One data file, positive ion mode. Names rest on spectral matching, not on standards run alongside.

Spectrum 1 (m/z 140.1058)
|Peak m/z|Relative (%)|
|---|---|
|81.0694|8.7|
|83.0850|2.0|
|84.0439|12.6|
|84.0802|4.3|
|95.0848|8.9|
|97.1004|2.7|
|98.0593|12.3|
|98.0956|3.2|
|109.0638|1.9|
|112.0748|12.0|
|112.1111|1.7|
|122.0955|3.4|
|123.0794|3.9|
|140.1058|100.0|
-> The ion is C8H14NO+. Confidence 1.00. RT 2.4 min.
Annotated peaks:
- 81.0694 C6H9+ (loss of C2H5NO)
- 83.0850 C6H11+ (loss of C2H3NO)
- 84.0439 C4H6NO+ (loss of C4H8)
- 84.0802 C5H10N+ (loss of C3H4O)
- 95.0848 C7H11+ (loss of CH3NO)
- 97.1004 C7H13+ (loss of HNCO)
- 98.0593 C5H8NO+ (loss of C3H6)
- 98.0956 C6H12N+ (loss of C2H2O)
- 109.0638 C7H9O+ (loss of CH5N)
- 112.0748 C6H10NO+ (loss of C2H4)
- 112.1111 C7H14N+ (loss of CO)
- 122.0955 C8H12N+ (loss of H2O)
- 123.0794 C8H11O+ (loss of NH3)
- 140.1058 C8H14NO+ precursor

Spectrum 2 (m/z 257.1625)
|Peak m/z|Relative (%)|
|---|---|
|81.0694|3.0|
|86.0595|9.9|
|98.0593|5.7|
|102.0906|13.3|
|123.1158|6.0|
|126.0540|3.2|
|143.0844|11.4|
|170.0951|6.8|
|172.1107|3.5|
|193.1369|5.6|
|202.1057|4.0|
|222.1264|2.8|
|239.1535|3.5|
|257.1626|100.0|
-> C16H21N2O+ fits the precursor and fragments; [M+H]+ of C16H20N2O. Structure not assigned. RT 2.1 min.
Annotated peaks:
- 81.0694 C6H9+
- 86.0595 C4H8NO+
- 98.0593 C5H8NO+
- 102.0906 C5H12NO+
- 123.1158 C9H15+
- 143.0844 C11H11+
- 170.0951 C12H12N+ (loss of C4H9NO)
- 172.1107 C12H14N+ (loss of C4H7NO)
- 222.1264 C16H16N+ (loss of H2O + NH3)
- 257.1626 C16H21N2O+ precursor

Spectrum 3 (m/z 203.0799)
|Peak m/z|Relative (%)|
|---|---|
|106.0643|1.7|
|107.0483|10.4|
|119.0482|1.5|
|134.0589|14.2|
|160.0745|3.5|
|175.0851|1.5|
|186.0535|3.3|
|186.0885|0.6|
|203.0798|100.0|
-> Ion C11H11N2O2+, likely [M+H]+ of C11H10N2O2; structure open. Confidence 0.94. RT 1.9 min.
Possible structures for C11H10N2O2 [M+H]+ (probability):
- 4-[(4-hydroxyphenyl)methylidene]-2-methyl-1H-imidazol-5-one, CC1=NC(=Cc2ccc(O)cc2)C(=O)N1, p=0.49
- 4-[(4-hydroxyphenyl)methylidene]-3-methyl-1H-pyrazol-5-one, CC1=NNC(=O)C1=Cc1ccc(O)cc1, p=0.04
- other, p=0.47
Annotated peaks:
- 106.0643 C7H8N+ (loss of C4H3NO2)
- 107.0483 C7H7O+ (loss of C4H4N2O)
- 119.0482 C8H7O+ (loss of C3H4N2O)
- 134.0589 C8H8NO+ (loss of C3H3NO)
- 160.0745 C10H10NO+ (loss of HNCO)
- 175.0851 C10H11N2O+ (loss of CO)
- 186.0535 C11H8NO2+ (loss of NH3)
- 203.0798 C11H11N2O2+ precursor

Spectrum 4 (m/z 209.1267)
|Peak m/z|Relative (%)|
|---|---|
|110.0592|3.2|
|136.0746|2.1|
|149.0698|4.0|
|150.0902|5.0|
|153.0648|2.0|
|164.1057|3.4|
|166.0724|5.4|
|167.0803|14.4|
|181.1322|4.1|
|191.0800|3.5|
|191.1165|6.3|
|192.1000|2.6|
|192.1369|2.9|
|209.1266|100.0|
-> The ion is C11H17N2O2+. Confidence 0.91. RT 2.0 min.
Annotated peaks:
- 110.0592 C6H8NO+ (loss of C5H9NO)
- 136.0746 C8H10NO+ (loss of C3H7NO)
- 149.0698 C8H9N2O+ (loss of C3H8O)
- 150.0902 C9H12NO+ (loss of C2H5NO)
- 153.0648 C7H9N2O2+ (loss of C4H8)
- 164.1057 C10H14NO+ (loss of CH3NO)
- 166.0724 C8H10N2O2+•
- 167.0803 C8H11N2O2+ (loss of C3H6)
- 181.1322 C10H17N2O+ (loss of CO)
- 191.1165 C11H15N2O+ (loss of H2O)
- 192.1000 C11H14NO2+ (loss of NH3)
- 209.1266 C11H17N2O2+ precursor

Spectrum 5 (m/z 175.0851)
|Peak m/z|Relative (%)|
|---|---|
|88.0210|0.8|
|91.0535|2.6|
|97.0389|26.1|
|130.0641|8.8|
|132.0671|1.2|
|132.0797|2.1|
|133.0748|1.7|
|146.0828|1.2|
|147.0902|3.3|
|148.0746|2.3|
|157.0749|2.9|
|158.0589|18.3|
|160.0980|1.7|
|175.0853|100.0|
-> Ion C10H11N2O+, likely [M+H]+ of C10H10N2O; structure open. Confidence 0.77. RT 2.4 min.
Annotated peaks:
- 91.0535 C7H7+ (loss of C3H4N2O)
- 97.0389 C4H5N2O+ (loss of C6H6)
- 130.0641 C9H8N+ (loss of CH3NO)
- 132.0797 C9H10N+ (loss of HNCO)
- 133.0748 C8H9N2+ (loss of C2H2O)
- 147.0902 C9H11N2+ (loss of CO)
- 148.0746 C9H10NO+ (loss of HCN)
- 157.0749 C10H9N2+ (loss of H2O)
- 158.0589 C10H8NO+ (loss of NH3)
- 175.0853 C10H11N2O+ precursor

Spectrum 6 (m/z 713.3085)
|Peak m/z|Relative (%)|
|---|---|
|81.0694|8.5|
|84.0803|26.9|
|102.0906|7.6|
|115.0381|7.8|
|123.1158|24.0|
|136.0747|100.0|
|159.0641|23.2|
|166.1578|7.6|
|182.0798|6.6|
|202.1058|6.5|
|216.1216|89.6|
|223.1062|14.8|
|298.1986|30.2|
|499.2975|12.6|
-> Ion C34H45N6O11+, likely [M+H]+ of C34H44N6O11; structure open. Confidence 0.90. RT 2.4 min.
Possible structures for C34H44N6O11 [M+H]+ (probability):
- CC(C)CC(NC(=O)C1CCC(=O)N1)C(=O)NC(CO)C(=O)NC(Cc1ccc(O)cc1)C(=O)NCC(=O)NC(Cc1ccc(O)cc1)C(=O)O (in silico), p=0.14
- CCC(C)C(NC(=O)C1CCC(=O)N1)C(=O)NC(CO)C(=O)NC(Cc1ccc(O)cc1)C(=O)NCC(=O)NC(Cc1ccc(O)cc1)C(=O)O (in silico), p=0.04
- other, p=0.82
Annotated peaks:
- 81.0694 C6H9+
- 84.0803 C5H10N+
- 102.0906 C5H12NO+
- 115.0381 C5H7O3+
- 123.1158 C9H15+
- 136.0747 C8H10NO+
- 159.0641 C7H11O4+
- 166.1578 C11H20N+
- 182.0798 C9H12NO3+
- 202.1058 C9H16NO4+
- 216.1216 C10H18NO4+
- 223.1062 C11H15N2O3+
- 298.1986 C16H28NO4+

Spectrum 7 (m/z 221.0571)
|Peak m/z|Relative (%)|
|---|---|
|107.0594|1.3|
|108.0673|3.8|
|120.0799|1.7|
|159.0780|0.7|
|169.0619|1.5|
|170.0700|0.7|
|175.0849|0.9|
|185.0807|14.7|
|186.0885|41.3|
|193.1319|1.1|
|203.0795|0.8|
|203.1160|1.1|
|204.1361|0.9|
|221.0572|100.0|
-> Ion C10H10ClN4+, likely [M+H]+ of C10H9ClN4; structure open. Confidence 0.97. RT 2.3 min.
Possible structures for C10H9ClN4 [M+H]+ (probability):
- 4-N-(6-chloropyridazin-3-yl)benzene-1,4-diamine, Nc1ccc(Nc2ccc(Cl)nn2)cc1, p=0.22
- 4-N-(5-chloropyrimidin-2-yl)benzene-1,4-diamine, Nc1ccc(Nc2ncc(Cl)cn2)cc1, p=0.04
- Nc1ccc(Nc2nccc(Cl)n2)cc1 (in silico), p=0.03
- other, p=0.71
Annotated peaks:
- 120.0799 C8H10N+
- 185.0807 C10H9N4+ (loss of HCl)
- 186.0885 C10H10N4+•
- 221.0572 C10H10ClN4+ precursor

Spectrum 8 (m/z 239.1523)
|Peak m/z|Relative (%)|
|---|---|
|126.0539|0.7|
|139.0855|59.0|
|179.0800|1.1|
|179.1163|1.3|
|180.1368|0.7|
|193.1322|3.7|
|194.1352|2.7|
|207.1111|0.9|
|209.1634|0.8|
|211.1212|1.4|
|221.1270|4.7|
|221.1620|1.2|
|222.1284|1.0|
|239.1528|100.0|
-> Unassigned. RT 2.4 min.

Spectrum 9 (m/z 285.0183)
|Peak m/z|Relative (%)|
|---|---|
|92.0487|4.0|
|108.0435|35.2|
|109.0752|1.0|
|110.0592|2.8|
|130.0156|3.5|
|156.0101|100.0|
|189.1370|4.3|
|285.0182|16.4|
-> C10H9ClN4O2S, seen as [M+H]+. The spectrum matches Sulfachloropyridazine, Nc1ccc(S(=O)(=O)Nc2ccc(Cl)nn2)cc1 (MSI level 2). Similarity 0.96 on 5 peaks. RT 2.3 min.
Annotated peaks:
- 92.0487 C6H6N+
- 108.0435 C6H6NO+
- 110.0592 C6H8NO+
- 130.0156 C4H5ClN3+
- 156.0101 C6H6NO2S+
- 285.0182 C10H10ClN4O2S+ precursor

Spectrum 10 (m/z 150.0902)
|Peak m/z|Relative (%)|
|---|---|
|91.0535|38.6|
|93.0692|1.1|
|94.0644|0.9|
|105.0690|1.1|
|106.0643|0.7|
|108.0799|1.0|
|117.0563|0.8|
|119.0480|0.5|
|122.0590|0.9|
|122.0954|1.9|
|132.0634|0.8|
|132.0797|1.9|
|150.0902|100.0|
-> The ion is C9H12NO+. Class: Benzene and substituted derivatives. Confidence 1.00. RT 1.9 min.
Annotated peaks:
- 91.0535 C7H7+ (loss of C2H5NO)
- 122.0954 C8H12N+ (loss of CO)
- 132.0797 C9H10N+ (loss of H2O)
- 150.0902 C9H12NO+ precursor

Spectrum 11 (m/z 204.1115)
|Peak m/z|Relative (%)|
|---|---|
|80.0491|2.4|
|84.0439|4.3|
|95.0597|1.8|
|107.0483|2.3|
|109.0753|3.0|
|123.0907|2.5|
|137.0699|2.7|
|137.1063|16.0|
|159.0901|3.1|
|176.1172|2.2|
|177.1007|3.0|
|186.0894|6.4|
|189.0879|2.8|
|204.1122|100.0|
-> The ion is C11H14N3O+. Confidence 0.94. RT 2.1 min.
Annotated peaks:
- 80.0491 C5H6N+
- 84.0439 C4H6NO+
- 95.0597 C5H7N2+
- 107.0483 C7H7O+ (loss of C4H7N3)
- 109.0753 C6H9N2+ (loss of C5H5NO)
- 123.0907 C7H11N2+ (loss of C4H3NO)
- 137.0699 C7H9N2O+ (loss of C4H5N)
- 137.1063 C8H13N2+ (loss of C3HNO)
- 159.0901 C10H11N2+ (loss of CH3NO)
- 176.1172 C10H14N3+ (loss of CO)
- 177.1007 C10H13N2O+ (loss of HCN)
- 189.0879 C10H11N3O+•
- 204.1122 C11H14N3O+ precursor

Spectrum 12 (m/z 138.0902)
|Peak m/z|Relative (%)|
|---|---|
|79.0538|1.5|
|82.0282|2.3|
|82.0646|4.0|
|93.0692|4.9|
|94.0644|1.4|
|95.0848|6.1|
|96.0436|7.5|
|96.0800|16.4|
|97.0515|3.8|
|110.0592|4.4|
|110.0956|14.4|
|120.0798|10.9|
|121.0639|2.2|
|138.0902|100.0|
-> The ion is C8H12NO+. Confidence 1.00. RT 2.2 min.
Possible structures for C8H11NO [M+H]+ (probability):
- 1-prop-2-enyl-3,4-dihydropyridin-2-one, C=CCN1C=CCCC1=O, p=0.06
- 5-methylidene-1-prop-2-enylpyrrolidin-2-one, C=CCN1C(=C)CCC1=O, p=0.05
- other, p=0.89
Annotated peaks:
- 79.0538 C6H7+ (loss of C2H5NO)
- 82.0282 C4H4NO+ (loss of C4H8)
- 82.0646 C5H8N+ (loss of C3H4O)
- 93.0692 C7H9+ (loss of CH3NO)
- 94.0644 C6H8N+ (loss of C2H4O)
- 95.0848 C7H11+ (loss of HNCO)
- 96.0436 C5H6NO+ (loss of C3H6)
- 96.0800 C6H10N+ (loss of C2H2O)
- 110.0592 C6H8NO+ (loss of C2H4)
- 110.0956 C7H12N+ (loss of CO)
- 120.0798 C8H10N+ (loss of H2O)
- 121.0639 C8H9O+ (loss of NH3)
- 138.0902 C8H12NO+ precursor

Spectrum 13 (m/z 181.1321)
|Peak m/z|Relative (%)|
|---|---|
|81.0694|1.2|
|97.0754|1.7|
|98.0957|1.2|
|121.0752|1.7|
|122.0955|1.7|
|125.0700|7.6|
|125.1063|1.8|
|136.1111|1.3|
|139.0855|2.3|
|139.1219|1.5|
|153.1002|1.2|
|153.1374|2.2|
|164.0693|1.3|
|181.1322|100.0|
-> The ion is C10H17N2O+. Confidence 0.99. RT 2.2 min.
Annotated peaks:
- 81.0694 C6H9+
- 97.0754 C5H9N2+ (loss of C5H8O)
- 98.0957 C6H12N+ (loss of C4H5NO)
- 121.0752 C7H9N2+ (loss of C3H8O)
- 122.0955 C8H12N+ (loss of C2H5NO)
- 125.0700 C6H9N2O+ (loss of C4H8)
- 125.1063 C7H13N2+ (loss of C3H4O)
- 136.1111 C9H14N+ (loss of CH3NO)
- 139.0855 C7H11N2O+ (loss of C3H6)
- 139.1219 C8H15N2+ (loss of C2H2O)
- 153.1002 C8H13N2O+ (loss of C2H4)
- 153.1374 C9H17N2+ (loss of CO)
- 181.1322 C10H17N2O+ precursor

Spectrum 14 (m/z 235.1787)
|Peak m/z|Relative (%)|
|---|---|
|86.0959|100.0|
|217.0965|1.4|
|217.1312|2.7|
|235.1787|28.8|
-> Ion C14H23N2O+, likely [M+H]+ of C14H22N2O; structure open. Confidence 0.99. RT 1.8 min.
Annotated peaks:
- 86.0959 C5H12N+
- 235.1787 C14H23N2O+ precursor

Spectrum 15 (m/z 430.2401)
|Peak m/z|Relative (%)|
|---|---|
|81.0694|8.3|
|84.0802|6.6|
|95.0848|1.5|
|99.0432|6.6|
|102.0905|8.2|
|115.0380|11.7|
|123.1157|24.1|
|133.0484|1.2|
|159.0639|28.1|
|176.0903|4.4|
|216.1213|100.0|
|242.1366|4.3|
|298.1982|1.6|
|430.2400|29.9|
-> The ion is C21H36NO8+. Class: Carboxylic acids and derivatives. Confidence 0.99. RT 2.4 min.
Annotated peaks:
- 81.0694 C6H9+
- 84.0802 C5H10N+
- 99.0432 C5H7O2+
- 102.0905 C5H12NO+
- 115.0380 C5H7O3+
- 123.1157 C9H15+
- 159.0639 C7H11O4+
- 176.0903 C7H14NO4+
- 216.1213 C10H18NO4+
- 242.1366 C12H20NO4+
- 430.2400 C21H36NO8+ precursor

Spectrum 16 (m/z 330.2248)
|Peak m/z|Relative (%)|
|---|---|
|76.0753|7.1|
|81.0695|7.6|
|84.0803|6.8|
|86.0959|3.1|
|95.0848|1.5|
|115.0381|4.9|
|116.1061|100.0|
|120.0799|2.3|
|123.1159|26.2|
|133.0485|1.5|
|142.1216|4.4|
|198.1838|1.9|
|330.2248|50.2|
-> Ion C17H32NO5+, likely [M+H]+ of C17H31NO5; structure open. Class: Fatty Acyls. Confidence 0.97. RT 2.0 min.
Possible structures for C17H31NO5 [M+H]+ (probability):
- COCCN1C(C)(C)CC(OC(=O)CCCC(=O)O)CC1(C)C (in silico), p=0.09
- COCCN1C(C)(C)CC(OC(=O)CCC(=O)OC)CC1(C)C (in silico), p=0.06
- other, p=0.85
Annotated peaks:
- 76.0753 C3H10NO+
- 81.0695 C6H9+
- 84.0803 C5H10N+
- 115.0381 C5H7O3+
- 116.1061 C6H14NO+
- 123.1159 C9H15+
- 142.1216 C8H16NO+
- 330.2248 C17H32NO5+ precursor

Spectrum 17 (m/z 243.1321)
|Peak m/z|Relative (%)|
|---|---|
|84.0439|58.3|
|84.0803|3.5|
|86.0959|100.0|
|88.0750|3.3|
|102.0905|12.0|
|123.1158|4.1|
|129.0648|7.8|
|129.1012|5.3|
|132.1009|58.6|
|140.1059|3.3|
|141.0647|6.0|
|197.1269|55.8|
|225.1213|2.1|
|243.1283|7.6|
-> Ion C11H19N2O4+, likely [M+H]+ of C11H18N2O4; structure open. Class: Carboxylic acids and derivatives. Confidence 0.81. RT 2.0 min.
Possible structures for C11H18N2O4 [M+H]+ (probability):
- 3-(5-butan-2-yl-3,6-dioxopiperazin-2-yl)propanoic acid, CCC(C)C1NC(=O)C(CCC(=O)O)NC1=O, p=0.07
- PyroglutamylIsoleucine, CCC(C)C(NC(=O)C1CCC(=O)N1)C(=O)O, p=0.06
- Pyroglutamylleucine, CC(C)CC(NC(=O)C1CCC(=O)N1)C(=O)O, p=0.05
- other, p=0.82
Annotated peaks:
- 84.0439 C4H6NO+
- 86.0959 C5H12N+
- 102.0905 C5H12NO+
- 123.1158 C9H15+
- 129.0648 C5H9N2O2+
- 129.1012 C6H13N2O+
- 132.1009 C6H14NO2+
- 141.0647 C6H9N2O2+
- 197.1269 C10H17N2O2+ (loss of CH2O2)

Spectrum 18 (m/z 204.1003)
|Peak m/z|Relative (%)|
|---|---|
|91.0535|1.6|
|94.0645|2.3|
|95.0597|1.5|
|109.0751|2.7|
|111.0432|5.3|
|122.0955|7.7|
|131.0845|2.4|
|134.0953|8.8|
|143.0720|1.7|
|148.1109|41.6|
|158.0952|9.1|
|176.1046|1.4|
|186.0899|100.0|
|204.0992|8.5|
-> Ion C12H14NO2+, likely [M+H]+ of C12H13NO2; structure open. Confidence 0.86. RT 2.5 min.
Annotated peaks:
- 111.0432 C6H7O2+ (loss of C6H7N)
- 122.0955 C8H12N+ (loss of C4H2O2)
- 134.0953 C9H12N+ (loss of C3H2O2)
- 148.1109 C10H14N+ (loss of C2O2)
- 158.0952 C11H12N+ (loss of CH2O2)
- 186.0899 C12H12NO+ (loss of H2O)
- 204.0992 C12H14NO2+ precursor

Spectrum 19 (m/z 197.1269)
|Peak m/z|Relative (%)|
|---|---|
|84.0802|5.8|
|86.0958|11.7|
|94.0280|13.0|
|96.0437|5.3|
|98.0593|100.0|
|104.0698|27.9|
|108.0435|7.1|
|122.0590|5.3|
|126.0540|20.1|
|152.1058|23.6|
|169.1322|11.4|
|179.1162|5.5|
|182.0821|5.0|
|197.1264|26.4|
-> The ion is C10H17N2O2+. Confidence 1.00. RT 2.1 min.
Annotated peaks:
- 84.0802 C5H10N+
- 86.0958 C5H12N+
- 94.0280 C5H4NO+
- 96.0437 C5H6NO+
- 98.0593 C5H8NO+ (loss of C5H9NO)
- 104.0698 C4H10NO2+ (loss of C6H7N)
- 108.0435 C6H6NO+ (loss of C4H11NO)
- 122.0590 C7H8NO+ (loss of C3H9NO)
- 126.0540 C6H8NO2+ (loss of C4H9N)
- 152.1058 C9H14NO+ (loss of CH3NO)
- 169.1322 C9H17N2O+ (loss of CO)
- 179.1162 C10H15N2O+ (loss of H2O)
- 197.1264 C10H17N2O2+ precursor

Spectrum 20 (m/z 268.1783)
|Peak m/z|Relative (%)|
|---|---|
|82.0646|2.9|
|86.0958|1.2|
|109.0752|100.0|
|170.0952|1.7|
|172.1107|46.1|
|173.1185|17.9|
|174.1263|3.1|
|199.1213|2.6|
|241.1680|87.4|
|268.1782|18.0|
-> The ion is C17H22N3+. Confidence 0.99. RT 2.2 min.
Annotated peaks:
- 109.0752 C6H9N2+
- 172.1107 C12H14N+ (loss of C5H8N2)
- 173.1185 C12H15N+•
- 241.1680 C16H21N2+ (loss of HCN)
- 268.1782 C17H22N3+ precursor

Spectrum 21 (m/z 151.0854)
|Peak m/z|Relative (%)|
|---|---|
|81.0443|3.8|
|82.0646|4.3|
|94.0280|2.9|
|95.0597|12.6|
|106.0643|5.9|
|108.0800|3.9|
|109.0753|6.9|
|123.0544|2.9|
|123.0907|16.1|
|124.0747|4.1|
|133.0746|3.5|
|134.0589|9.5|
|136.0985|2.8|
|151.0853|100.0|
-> The ion is C8H11N2O+. Confidence 0.99. RT 2.0 min.
Annotated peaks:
- 81.0443 C4H5N2+ (loss of C4H6O)
- 82.0646 C5H8N+ (loss of C3H3NO)
- 94.0280 C5H4NO+ (loss of C3H7N)
- 95.0597 C5H7N2+ (loss of C3H4O)
- 106.0643 C7H8N+ (loss of CH3NO)
- 108.0800 C7H10N+ (loss of HNCO)
- 109.0753 C6H9N2+ (loss of C2H2O)
- 123.0544 C6H7N2O+ (loss of C2H4)
- 123.0907 C7H11N2+ (loss of CO)
- 124.0747 C7H10NO+ (loss of HCN)
- 133.0746 C8H9N2+ (loss of H2O)
- 134.0589 C8H8NO+ (loss of NH3)
- 151.0853 C8H11N2O+ precursor

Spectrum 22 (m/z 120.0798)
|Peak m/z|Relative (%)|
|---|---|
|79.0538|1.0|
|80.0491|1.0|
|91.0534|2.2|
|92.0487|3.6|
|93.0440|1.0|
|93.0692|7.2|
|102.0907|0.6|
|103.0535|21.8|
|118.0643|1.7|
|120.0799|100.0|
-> The ion is C8H10N+. Class: Organonitrogen compounds. Confidence 1.00. RT 1.8 min.
Annotated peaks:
- 79.0538 C6H7+ (loss of C2H3N)
- 80.0491 C5H6N+ (loss of C3H4)
- 91.0534 C7H7+ (loss of CH3N)
- 92.0487 C6H6N+ (loss of C2H4)
- 93.0692 C7H9+ (loss of HCN)
- 103.0535 C8H7+ (loss of NH3)
- 120.0799 C8H10N+ precursor

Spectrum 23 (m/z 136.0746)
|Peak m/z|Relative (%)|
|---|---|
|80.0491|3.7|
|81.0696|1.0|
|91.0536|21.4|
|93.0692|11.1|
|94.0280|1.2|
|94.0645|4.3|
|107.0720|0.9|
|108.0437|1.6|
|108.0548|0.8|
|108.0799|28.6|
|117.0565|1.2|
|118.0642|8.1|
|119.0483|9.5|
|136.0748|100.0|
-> The ion is C8H10NO+. Confidence 1.00. RT 2.1 min.
Annotated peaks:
- 80.0491 C5H6N+ (loss of C3H4O)
- 91.0536 C7H7+ (loss of CH3NO)
- 93.0692 C7H9+ (loss of HNCO)
- 94.0280 C5H4NO+ (loss of C3H6)
- 94.0645 C6H8N+ (loss of C2H2O)
- 108.0437 C6H6NO+ (loss of C2H4)
- 108.0799 C7H10N+ (loss of CO)
- 118.0642 C8H8N+ (loss of H2O)
- 119.0483 C8H7O+ (loss of NH3)
- 136.0748 C8H10NO+ precursor

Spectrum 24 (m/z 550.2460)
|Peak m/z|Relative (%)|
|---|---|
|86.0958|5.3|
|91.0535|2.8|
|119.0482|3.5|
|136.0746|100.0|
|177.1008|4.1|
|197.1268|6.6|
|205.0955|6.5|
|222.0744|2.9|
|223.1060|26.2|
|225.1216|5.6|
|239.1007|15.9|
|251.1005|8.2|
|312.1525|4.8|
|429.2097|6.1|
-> Ion C25H36N5O9+, likely [M+H]+ of C25H35N5O9; structure open. Class: Polypeptides. Confidence 0.99. RT 2.1 min.
Possible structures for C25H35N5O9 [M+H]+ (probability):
- CC(C)CC(NC(=O)C1CCC(=O)N1)C(=O)NC(CO)C(=O)NC(Cc1ccc(O)cc1)C(=O)NCC(=O)O (in silico), p=0.12
- CCC(C)C(NC(=O)C1CCC(=O)N1)C(=O)NC(CO)C(=O)NC(Cc1ccc(O)cc1)C(=O)NCC(=O)O (in silico), p=0.04
- other, p=0.84
Annotated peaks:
- 86.0958 C5H12N+
- 136.0746 C8H10NO+
- 177.1008 C10H13N2O+
- 197.1268 C10H17N2O2+
- 205.0955 C11H13N2O2+
- 223.1060 C11H15N2O3+
- 225.1216 C11H17N2O3+
- 239.1007 C11H15N2O4+
- 251.1005 C12H15N2O4+
- 312.1525 C14H22N3O5+

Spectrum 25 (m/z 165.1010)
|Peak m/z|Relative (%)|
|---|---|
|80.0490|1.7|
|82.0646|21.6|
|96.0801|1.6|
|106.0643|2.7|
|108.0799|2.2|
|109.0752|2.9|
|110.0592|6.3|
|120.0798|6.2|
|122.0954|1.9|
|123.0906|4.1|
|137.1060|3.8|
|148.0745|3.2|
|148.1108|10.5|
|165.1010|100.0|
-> The ion is C9H13N2O+. Confidence 0.93. RT 1.8 min.
Annotated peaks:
- 80.0490 C5H6N+ (loss of C4H7NO)
- 82.0646 C5H8N+ (loss of C4H5NO)
- 96.0801 C6H10N+ (loss of C3H3NO)
- 106.0643 C7H8N+ (loss of C2H5NO)
- 108.0799 C7H10N+ (loss of C2H3NO)
- 109.0752 C6H9N2+ (loss of C3H4O)
- 110.0592 C6H8NO+ (loss of C3H5N)
- 120.0798 C8H10N+ (loss of CH3NO)
- 122.0954 C8H12N+ (loss of HNCO)
- 123.0906 C7H11N2+ (loss of C2H2O)
- 137.1060 C8H13N2+ (loss of CO)
- 148.0745 C9H10NO+ (loss of NH3)
- 165.1010 C9H13N2O+ precursor

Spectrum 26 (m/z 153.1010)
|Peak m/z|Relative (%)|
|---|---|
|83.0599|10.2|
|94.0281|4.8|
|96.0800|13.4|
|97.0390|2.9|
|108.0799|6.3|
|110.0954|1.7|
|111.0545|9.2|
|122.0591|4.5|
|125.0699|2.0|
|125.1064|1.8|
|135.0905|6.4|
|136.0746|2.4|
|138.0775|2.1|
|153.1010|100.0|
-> The ion is C8H13N2O+. Confidence 1.00. RT 2.1 min.
Annotated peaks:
- 83.0599 C4H7N2+ (loss of C4H6O)
- 94.0281 C5H4NO+ (loss of C3H9N)
- 96.0800 C6H10N+ (loss of C2H3NO)
- 97.0390 C4H5N2O+ (loss of C4H8)
- 108.0799 C7H10N+ (loss of CH3NO)
- 110.0954 C7H12N+ (loss of HNCO)
- 111.0545 C5H7N2O+ (loss of C3H6)
- 122.0591 C7H8NO+ (loss of CH5N)
- 125.0699 C6H9N2O+ (loss of C2H4)
- 125.1064 C7H13N2+ (loss of CO)
- 135.0905 C8H11N2+ (loss of H2O)
- 136.0746 C8H10NO+ (loss of NH3)
- 138.0775 C7H10N2O+•
- 153.1010 C8H13N2O+ precursor

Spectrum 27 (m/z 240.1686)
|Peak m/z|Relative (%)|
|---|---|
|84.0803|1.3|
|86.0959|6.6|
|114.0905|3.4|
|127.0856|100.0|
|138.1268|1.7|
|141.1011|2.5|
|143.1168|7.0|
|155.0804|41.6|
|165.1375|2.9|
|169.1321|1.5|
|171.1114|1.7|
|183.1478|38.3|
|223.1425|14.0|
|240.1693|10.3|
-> The ion is C12H22N3O2+. Class: Carboxylic acids and derivatives. Confidence 0.96. RT 1.9 min.
Annotated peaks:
- 86.0959 C5H12N+
- 127.0856 C6H11N2O+
- 143.1168 C7H15N2O+ (loss of C5H7NO)
- 155.0804 C7H11N2O2+ (loss of C5H11N)
- 183.1478 C10H19N2O+ (loss of C2H3NO)
- 223.1425 C12H19N2O2+ (loss of NH3)
- 240.1693 C12H22N3O2+ precursor

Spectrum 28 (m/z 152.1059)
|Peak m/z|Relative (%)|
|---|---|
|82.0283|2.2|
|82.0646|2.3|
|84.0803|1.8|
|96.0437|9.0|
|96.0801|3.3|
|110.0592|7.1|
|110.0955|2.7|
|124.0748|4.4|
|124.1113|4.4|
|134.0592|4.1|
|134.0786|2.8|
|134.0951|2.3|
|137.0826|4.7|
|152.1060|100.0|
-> The ion is C9H14NO+. Confidence 0.99. RT 1.9 min.
Annotated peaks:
- 82.0283 C4H4NO+ (loss of C5H10)
- 82.0646 C5H8N+ (loss of C4H6O)
- 84.0803 C5H10N+ (loss of C4H4O)
- 96.0437 C5H6NO+ (loss of C4H8)
- 96.0801 C6H10N+ (loss of C3H4O)
- 110.0592 C6H8NO+ (loss of C3H6)
- 110.0955 C7H12N+ (loss of C2H2O)
- 124.0748 C7H10NO+ (loss of C2H4)
- 124.1113 C8H14N+ (loss of CO)
- 134.0951 C9H12N+ (loss of H2O)
- 137.0826 C8H11NO+•
- 152.1060 C9H14NO+ precursor

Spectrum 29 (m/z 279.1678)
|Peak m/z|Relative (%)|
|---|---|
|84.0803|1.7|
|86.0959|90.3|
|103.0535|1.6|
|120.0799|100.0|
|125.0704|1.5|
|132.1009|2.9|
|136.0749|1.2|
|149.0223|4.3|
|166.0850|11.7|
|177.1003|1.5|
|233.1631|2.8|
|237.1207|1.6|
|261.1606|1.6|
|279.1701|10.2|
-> [M+H]+, C15H22N2O3, NC(CC(C)C)C(=O)NC(Cc1ccccc1)C(=O)O, H-Leu-Phe-OH [level 2] Stereochemistry is not determined. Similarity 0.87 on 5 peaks. RT 2.1 min.
Annotated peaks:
- 84.0803 C5H10N+
- 86.0959 C5H12N+
- 103.0535 C8H7+
- 120.0799 C8H10N+
- 166.0850 C9H12NO2+
- 279.1701 C15H23N2O3+ precursor

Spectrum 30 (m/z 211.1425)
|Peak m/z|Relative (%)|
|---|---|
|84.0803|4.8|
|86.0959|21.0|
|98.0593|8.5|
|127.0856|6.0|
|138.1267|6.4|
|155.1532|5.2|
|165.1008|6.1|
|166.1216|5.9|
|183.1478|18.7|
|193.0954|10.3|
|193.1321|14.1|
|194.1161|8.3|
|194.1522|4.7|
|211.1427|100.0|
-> Ion C11H19N2O2+, likely [M+H]+ of C11H18N2O2; structure open. Confidence 0.75. RT 1.9 min.
Annotated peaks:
- 84.0803 C5H10N+
- 86.0959 C5H12N+
- 98.0593 C5H8NO+
- 127.0856 C6H11N2O+ (loss of C5H8O)
- 138.1267 C9H16N+ (loss of C2H3NO2)
- 155.1532 C9H19N2+ (loss of C2O2)
- 165.1008 C9H13N2O+ (loss of C2H6O)
- 166.1216 C10H16NO+ (loss of CH3NO)
- 183.1478 C10H19N2O+ (loss of CO)
- 193.1321 C11H17N2O+ (loss of H2O)
- 194.1161 C11H16NO2+ (loss of NH3)
- 211.1427 C11H19N2O2+ precursor

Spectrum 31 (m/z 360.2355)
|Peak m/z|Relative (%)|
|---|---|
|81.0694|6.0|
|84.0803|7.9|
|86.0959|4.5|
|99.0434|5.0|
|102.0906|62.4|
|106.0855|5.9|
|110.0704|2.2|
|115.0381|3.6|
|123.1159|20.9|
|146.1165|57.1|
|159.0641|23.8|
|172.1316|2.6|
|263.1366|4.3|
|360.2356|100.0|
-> Ion C18H34NO6+, likely [M+H]+ of C18H33NO6; structure open. Class: Fatty Acyls. Confidence 0.96. RT 1.9 min.
Possible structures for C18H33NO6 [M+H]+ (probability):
- COC(=O)CCC(=O)OCCOCCN1C(C)(C)CC(O)CC1(C)C (in silico), p=0.13
- COC(=O)CCC(=O)OC1CC(C)(C)N(OCC(C)(C)O)C(C)(C)C1, p=0.07
- other, p=0.80
Annotated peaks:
- 81.0694 C6H9+
- 84.0803 C5H10N+
- 86.0959 C5H12N+
- 99.0434 C5H7O2+
- 102.0906 C5H12NO+
- 106.0855 C4H12NO2+
- 115.0381 C5H7O3+
- 123.1159 C9H15+
- 146.1165 C7H16NO2+
- 159.0641 C7H11O4+
- 172.1316 C9H18NO2+
- 360.2356 C18H34NO6+ precursor

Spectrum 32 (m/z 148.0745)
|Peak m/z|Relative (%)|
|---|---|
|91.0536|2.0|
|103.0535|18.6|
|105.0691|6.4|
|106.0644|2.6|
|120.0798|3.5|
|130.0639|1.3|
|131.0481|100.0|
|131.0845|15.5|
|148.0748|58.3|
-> The ion is C9H10NO+. Confidence 1.00. RT 1.9 min.
Annotated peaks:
- 103.0535 C8H7+ (loss of CH3NO)
- 105.0691 C8H9+ (loss of HNCO)
- 131.0481 C9H7O+ (loss of NH3)
- 148.0748 C9H10NO+ precursor

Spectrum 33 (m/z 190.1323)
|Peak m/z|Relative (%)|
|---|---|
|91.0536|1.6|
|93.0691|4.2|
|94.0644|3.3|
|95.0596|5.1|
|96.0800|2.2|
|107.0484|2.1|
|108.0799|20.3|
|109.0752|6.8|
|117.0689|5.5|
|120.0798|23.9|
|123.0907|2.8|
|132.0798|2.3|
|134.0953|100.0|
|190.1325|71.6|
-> The ion is C11H16N3+. Confidence 0.94. RT 1.8 min.
Annotated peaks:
- 93.0691 C7H9+ (loss of C4H7N3)
- 95.0596 C5H7N2+ (loss of C6H9N)
- 108.0799 C7H10N+ (loss of C4H6N2)
- 109.0752 C6H9N2+ (loss of C5H7N)
- 117.0689 C9H9+ (loss of C2H7N3)
- 120.0798 C8H10N+ (loss of C3H6N2)
- 134.0953 C9H12N+ (loss of C2H4N2)
- 190.1325 C11H16N3+ precursor

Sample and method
Source: Homo sapiens
Instrument: Q Exactive
Run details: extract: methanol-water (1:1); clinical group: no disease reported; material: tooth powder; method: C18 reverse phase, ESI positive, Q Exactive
Title: phase2 1000 teeth
MassIVE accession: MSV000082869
